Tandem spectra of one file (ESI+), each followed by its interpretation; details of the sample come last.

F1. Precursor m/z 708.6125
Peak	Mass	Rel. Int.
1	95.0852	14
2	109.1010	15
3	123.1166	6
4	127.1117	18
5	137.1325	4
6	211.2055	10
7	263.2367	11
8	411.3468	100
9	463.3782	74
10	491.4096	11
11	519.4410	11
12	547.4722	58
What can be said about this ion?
Lipid: TG 40:2 (C43H78O6, [M+NH4]+). RT = 24.7 min.
Assigned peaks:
- m/z 95.0852 C7H11+
- m/z 109.1010 C8H13+
- m/z 123.1166 C9H15+
- m/z 127.1117 C8H15O+
- m/z 137.1325 C10H17+
- m/z 211.2055 C14H27O+
- m/z 263.2367 C18H31O+
- m/z 411.3468 C25H47O4+
- m/z 463.3782 C29H51O4+
- m/z 491.4096 C31H55O4+
- m/z 519.4410 C33H59O4+
- m/z 547.4722 C35H63O4+

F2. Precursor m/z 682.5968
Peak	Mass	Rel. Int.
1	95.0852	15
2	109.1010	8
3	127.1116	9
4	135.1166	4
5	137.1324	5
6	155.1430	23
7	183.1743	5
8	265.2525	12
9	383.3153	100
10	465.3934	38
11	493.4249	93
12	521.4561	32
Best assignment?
[M+NH4]+ of TG 38:1, C41H76O6 (rule-based lipid annotation). RT = 24.6 min.
Assigned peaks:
- m/z 95.0852 C7H11+
- m/z 109.1010 C8H13+
- m/z 127.1116 C8H15O+
- m/z 135.1166 C10H15+
- m/z 137.1324 C10H17+
- m/z 155.1430 C10H19O+
- m/z 183.1743 C12H23O+
- m/z 265.2525 C18H33O+
- m/z 383.3153 C23H43O4+
- m/z 465.3934 C29H53O4+
- m/z 493.4249 C31H57O4+
- m/z 521.4561 C33H61O4+

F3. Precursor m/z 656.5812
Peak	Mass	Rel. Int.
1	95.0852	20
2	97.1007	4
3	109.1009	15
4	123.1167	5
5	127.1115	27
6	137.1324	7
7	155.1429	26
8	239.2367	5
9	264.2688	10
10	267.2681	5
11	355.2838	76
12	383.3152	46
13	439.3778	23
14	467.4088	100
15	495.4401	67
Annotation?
triacylglycerol; TG 36:0; C39H74O6; [M+NH4]+. RT = 24.6 min.
Assigned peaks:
- m/z 95.0852 C7H11+
- m/z 97.1007 C7H13+
- m/z 109.1009 C8H13+
- m/z 123.1167 C9H15+
- m/z 127.1115 C8H15O+
- m/z 137.1324 C10H17+
- m/z 155.1429 C10H19O+
- m/z 239.2367 C16H31O+
- m/z 264.2688 C18H34N+
- m/z 267.2681 C18H35O+
- m/z 355.2838 C21H39O4+
- m/z 383.3152 C23H43O4+
- m/z 439.3778 C27H51O4+
- m/z 467.4088 C29H55O4+
- m/z 495.4401 C31H59O4+

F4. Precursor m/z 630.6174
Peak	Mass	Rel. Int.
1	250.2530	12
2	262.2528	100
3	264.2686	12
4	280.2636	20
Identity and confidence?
Ion formula C42H80NO2+; adduct and structure open. Class: Fatty Acyls. RT = 24.6 min.
Assigned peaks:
- m/z 250.2530 C17H32N+
- m/z 262.2528 C18H32N+
- m/z 264.2686 C18H34N+
- m/z 280.2636 C18H34NO+

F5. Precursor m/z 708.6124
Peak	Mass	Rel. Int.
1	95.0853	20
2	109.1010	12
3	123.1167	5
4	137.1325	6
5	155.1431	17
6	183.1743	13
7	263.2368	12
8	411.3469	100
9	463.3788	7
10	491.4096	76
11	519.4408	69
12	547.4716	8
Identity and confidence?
triacylglycerol; TG 40:2; C43H78O6; [M+NH4]+. RT = 24.6 min.
Assigned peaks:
- m/z 95.0853 C7H11+
- m/z 109.1010 C8H13+
- m/z 123.1167 C9H15+
- m/z 137.1325 C10H17+
- m/z 155.1431 C10H19O+
- m/z 183.1743 C12H23O+
- m/z 263.2368 C18H31O+
- m/z 411.3469 C25H47O4+
- m/z 463.3788 C29H51O4+
- m/z 491.4096 C31H55O4+
- m/z 519.4408 C33H59O4+
- m/z 547.4716 C35H63O4+

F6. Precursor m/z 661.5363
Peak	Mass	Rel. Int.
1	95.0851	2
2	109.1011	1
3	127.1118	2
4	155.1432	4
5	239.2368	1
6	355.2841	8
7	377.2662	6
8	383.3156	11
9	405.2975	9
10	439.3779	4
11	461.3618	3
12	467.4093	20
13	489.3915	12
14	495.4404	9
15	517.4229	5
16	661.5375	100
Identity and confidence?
Best ion formula, uncertain: C39H74NaO6+. RT = 24.5 min.
Assigned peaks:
- m/z 95.0851 C7H11+
- m/z 109.1011 C8H13+
- m/z 127.1118 C8H15O+
- m/z 155.1432 C10H19O+
- m/z 239.2368 C16H31O+
- m/z 355.2841 C21H39O4+
- m/z 377.2662 C21H38NaO4+
- m/z 383.3156 C23H43O4+
- m/z 405.2975 C23H42NaO4+
- m/z 439.3779 C27H51O4+
- m/z 461.3618 C27H50NaO4+
- m/z 467.4093 C29H55O4+
- m/z 489.3915 C29H54NaO4+
- m/z 495.4404 C31H59O4+
- m/z 517.4229 C31H58NaO4+
- m/z 661.5375 C39H74NaO6+ (precursor)

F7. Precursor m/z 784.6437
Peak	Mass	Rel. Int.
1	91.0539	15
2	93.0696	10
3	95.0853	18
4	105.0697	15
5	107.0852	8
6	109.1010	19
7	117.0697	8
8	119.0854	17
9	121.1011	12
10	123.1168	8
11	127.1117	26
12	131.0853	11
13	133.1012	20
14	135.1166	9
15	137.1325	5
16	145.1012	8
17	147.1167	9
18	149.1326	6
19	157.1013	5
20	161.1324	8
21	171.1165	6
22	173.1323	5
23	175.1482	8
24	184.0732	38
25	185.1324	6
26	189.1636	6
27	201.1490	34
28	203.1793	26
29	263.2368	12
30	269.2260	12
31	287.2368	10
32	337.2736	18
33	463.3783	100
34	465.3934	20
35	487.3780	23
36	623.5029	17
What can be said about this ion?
Lipid: TG 46:6 (C49H82O6, [M+NH4]+). RT = 24.8 min.
Assigned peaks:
- m/z 91.0539 C7H7+
- m/z 93.0696 C7H9+
- m/z 95.0853 C7H11+
- m/z 105.0697 C8H9+
- m/z 107.0852 C8H11+
- m/z 109.1010 C8H13+
- m/z 117.0697 C9H9+
- m/z 119.0854 C9H11+
- m/z 121.1011 C9H13+
- m/z 123.1168 C9H15+
- m/z 127.1117 C8H15O+
- m/z 131.0853 C10H11+
- m/z 133.1012 C10H13+
- m/z 135.1166 C10H15+
- m/z 137.1325 C10H17+
- m/z 145.1012 C11H13+
- m/z 147.1167 C11H15+
- m/z 149.1326 C11H17+
- m/z 157.1013 C12H13+
- m/z 161.1324 C12H17+
- m/z 171.1165 C13H15+
- m/z 173.1323 C13H17+
- m/z 175.1482 C13H19+
- m/z 185.1324 C14H17+
- m/z 189.1636 C14H21+
- m/z 201.1490 C11H21O3+
- m/z 203.1793 C15H23+
- m/z 263.2368 C18H31O+
- m/z 269.2260 C20H29+
- m/z 287.2368 C20H31O+
- m/z 337.2736 C21H37O3+
- m/z 463.3783 C29H51O4+
- m/z 465.3934 C29H53O4+
- m/z 487.3780 C31H51O4+
- m/z 623.5029 C41H67O4+

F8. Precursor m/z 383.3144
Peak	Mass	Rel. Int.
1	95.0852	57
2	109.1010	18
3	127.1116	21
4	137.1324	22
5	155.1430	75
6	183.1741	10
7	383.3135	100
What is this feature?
Ion formula C23H43O4+; adduct and structure open. Class: Glycerolipids. RT = 24.5 min.
Assigned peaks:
- m/z 95.0852 C7H11+
- m/z 109.1010 C8H13+
- m/z 127.1116 C8H15O+
- m/z 137.1324 C10H17+
- m/z 155.1430 C10H19O+
- m/z 183.1741 C12H23O+
- m/z 383.3135 C23H43O4+ (precursor)

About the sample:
Source: Homo sapiens
Instrument: LTQ Velos ETD
This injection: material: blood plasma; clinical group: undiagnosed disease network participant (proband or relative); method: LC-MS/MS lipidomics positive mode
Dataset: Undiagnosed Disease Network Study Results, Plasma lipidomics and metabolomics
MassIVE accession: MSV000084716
